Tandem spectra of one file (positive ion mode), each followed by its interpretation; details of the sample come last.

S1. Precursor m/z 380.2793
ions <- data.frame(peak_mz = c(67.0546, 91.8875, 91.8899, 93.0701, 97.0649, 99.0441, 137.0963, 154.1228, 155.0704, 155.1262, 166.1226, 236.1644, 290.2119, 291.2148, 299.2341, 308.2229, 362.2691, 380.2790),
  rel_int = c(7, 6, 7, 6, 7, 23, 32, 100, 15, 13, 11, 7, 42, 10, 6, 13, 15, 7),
  annotation = c("C5H7+", NA, NA, "C7H9+", "C6H9O+", "C5H7O2+", "C9H13O+", "C9H16NO+", "C8H11O3+", NA, "C10H16NO+", "C14H22NO2+ (loss of C8H16O2)", "C18H28NO2+ (loss of C4H10O2)", NA, NA, "C18H30NO3+ (loss of C4H8O)", "C22H36NO3+ (loss of H2O)", "C22H38NO4+ (precursor)"))
Interpretation: Likely formula C22H37NO4 ([M+H]+, ion C22H38NO4+). Retention time: 4.7 min.

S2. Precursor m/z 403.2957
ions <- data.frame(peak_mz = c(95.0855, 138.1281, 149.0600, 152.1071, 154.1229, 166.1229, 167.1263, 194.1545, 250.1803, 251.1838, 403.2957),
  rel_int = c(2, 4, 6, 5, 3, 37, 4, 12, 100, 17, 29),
  annotation = c(NA, NA, "C9H9O2+", "C9H14NO+", NA, "C10H16NO+", NA, "C12H20NO+", "C15H24NO2+ (loss of C9H15NO)", NA, "C24H39N2O3+ (precursor)"))
Interpretation: Tentative composition C24H39N2O3+. Retention time: 4.8 min.

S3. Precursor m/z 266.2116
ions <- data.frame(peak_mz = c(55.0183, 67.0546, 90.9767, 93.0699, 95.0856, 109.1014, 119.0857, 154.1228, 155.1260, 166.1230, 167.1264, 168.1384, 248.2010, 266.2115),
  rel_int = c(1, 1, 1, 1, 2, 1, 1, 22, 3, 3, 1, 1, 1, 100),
  annotation = c(NA, NA, NA, NA, "C7H11+ (loss of C9H17NO2)", NA, NA, "C9H16NO+ (loss of C7H12O)", NA, "C10H16NO+ (loss of C6H12O)", NA, "C10H18NO+ (loss of C6H10O)", NA, "C16H28NO2+ (precursor)"))
Interpretation: Composition C16H28NO2+; not identified further. Retention time: 5.0 min.

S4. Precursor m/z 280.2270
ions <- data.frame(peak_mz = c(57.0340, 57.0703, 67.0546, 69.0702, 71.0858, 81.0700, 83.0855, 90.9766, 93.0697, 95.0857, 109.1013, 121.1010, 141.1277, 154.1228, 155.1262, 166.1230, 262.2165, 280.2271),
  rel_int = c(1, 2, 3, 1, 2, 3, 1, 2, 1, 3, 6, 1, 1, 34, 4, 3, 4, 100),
  annotation = c(NA, "C4H9+", "C5H7+", "C5H9+", "C5H11+", "C6H9+ (loss of C11H21NO2)", NA, NA, NA, "C7H11+ (loss of C10H19NO2)", "C8H13+ (loss of C9H17NO2)", "C9H13+ (loss of C8H17NO2)", "C9H17O+ (loss of C8H13NO)", "C9H16NO+ (loss of C8H14O)", NA, "C10H16NO+ (loss of C7H14O)", "C17H28NO+ (loss of H2O)", "C17H30NO2+ (precursor)"))
Interpretation: Composition C17H30NO2+; not identified further. Retention time: 5.2 min.
